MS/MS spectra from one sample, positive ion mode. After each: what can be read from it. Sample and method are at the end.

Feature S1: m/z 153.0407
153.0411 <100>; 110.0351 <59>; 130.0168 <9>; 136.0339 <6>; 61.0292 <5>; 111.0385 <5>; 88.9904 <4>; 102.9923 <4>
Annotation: C5H5N4O2+; most likely C5H4N4O2 as [M+H]+. No structure assigned. (p = 0.91). RT 2.2 min.
Possible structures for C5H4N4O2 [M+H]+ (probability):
- 0.22 1-hydroxy-7H-purin-8-one, O=c1nc2ncn(O)cc-2[nH]1
- 0.08 Oxypurinol, O=c1nc2[nH][nH]cc-2c(=O)[nH]1
- 0.70 something else

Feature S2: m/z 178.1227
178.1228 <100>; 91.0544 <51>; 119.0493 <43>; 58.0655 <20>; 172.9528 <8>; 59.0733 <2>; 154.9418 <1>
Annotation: Fragments: 119.0493 C8H7O+, 91.0544 C7H7+, 58.0655 C3H8N+. Ion formula C11H16NO+; adduct and structure open. (p = 1.00). RT 1.6 min.
Possible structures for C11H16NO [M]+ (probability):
- 0.34 (3-formylphenyl)methyl-trimethylazanium, C[N+](C)(C)Cc1cccc(C=O)c1
- 0.27 (2-formylphenyl)methyl-trimethylazanium, C[N+](C)(C)Cc1ccccc1C=O
- 0.16 trimethyl(phenacyl)azanium, C[N+](C)(C)CC(=O)c1ccccc1
- 0.04 (4-formylphenyl)methyl-trimethylazanium, C[N+](C)(C)Cc1ccc(C=O)cc1
- 0.19 something else

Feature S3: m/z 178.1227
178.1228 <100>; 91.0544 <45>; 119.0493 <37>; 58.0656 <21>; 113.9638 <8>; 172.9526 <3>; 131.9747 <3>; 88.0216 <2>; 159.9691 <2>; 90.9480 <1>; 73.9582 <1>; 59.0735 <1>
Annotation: Ion formula C11H16NO+; adduct and structure open. (p = 1.00). RT 2.1 min.
Possible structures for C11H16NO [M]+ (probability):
- 0.34 (3-formylphenyl)methyl-trimethylazanium, C[N+](C)(C)Cc1cccc(C=O)c1
- 0.27 (2-formylphenyl)methyl-trimethylazanium, C[N+](C)(C)Cc1ccccc1C=O
- 0.16 trimethyl(phenacyl)azanium, C[N+](C)(C)CC(=O)c1ccccc1
- 0.04 (4-formylphenyl)methyl-trimethylazanium, C[N+](C)(C)Cc1ccc(C=O)cc1
- 0.19 something else

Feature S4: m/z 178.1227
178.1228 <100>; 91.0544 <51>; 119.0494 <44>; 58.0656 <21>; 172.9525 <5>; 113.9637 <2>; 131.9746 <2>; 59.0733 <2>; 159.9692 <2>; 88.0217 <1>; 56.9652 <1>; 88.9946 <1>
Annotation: Fragment formulas: 119.0494 C8H7O+, 91.0544 C7H7+, 58.0656 C3H8N+. Ion formula C11H16NO+; adduct and structure open. (p = 1.00). RT 2.0 min.
Possible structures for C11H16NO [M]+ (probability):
- 0.34 (3-formylphenyl)methyl-trimethylazanium, C[N+](C)(C)Cc1cccc(C=O)c1
- 0.27 (2-formylphenyl)methyl-trimethylazanium, C[N+](C)(C)Cc1ccccc1C=O
- 0.16 trimethyl(phenacyl)azanium, C[N+](C)(C)CC(=O)c1ccccc1
- 0.04 (4-formylphenyl)methyl-trimethylazanium, C[N+](C)(C)Cc1ccc(C=O)cc1
- 0.19 something else

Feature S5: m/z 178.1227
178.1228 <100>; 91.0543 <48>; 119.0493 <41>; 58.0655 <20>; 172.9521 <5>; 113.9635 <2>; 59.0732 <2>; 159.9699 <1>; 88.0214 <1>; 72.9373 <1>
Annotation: Ion formula C11H16NO+; adduct and structure open. (p = 1.00). RT 1.8 min.
Possible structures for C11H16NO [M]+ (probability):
- 0.34 (3-formylphenyl)methyl-trimethylazanium, C[N+](C)(C)Cc1cccc(C=O)c1
- 0.27 (2-formylphenyl)methyl-trimethylazanium, C[N+](C)(C)Cc1ccccc1C=O
- 0.16 trimethyl(phenacyl)azanium, C[N+](C)(C)CC(=O)c1ccccc1
- 0.04 (4-formylphenyl)methyl-trimethylazanium, C[N+](C)(C)Cc1ccc(C=O)cc1
- 0.19 something else

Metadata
Organism or sample type: Camellia sinensis
Acquired on: Thermo Q-Exactive Focus
Study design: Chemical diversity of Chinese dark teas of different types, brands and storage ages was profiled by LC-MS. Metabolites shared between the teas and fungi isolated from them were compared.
Sample metadata: factory: Yunnan Menghai Tea Factory; material: dark tea leaves; treatment: Pu-erh tea; time: 4 years storage
Project: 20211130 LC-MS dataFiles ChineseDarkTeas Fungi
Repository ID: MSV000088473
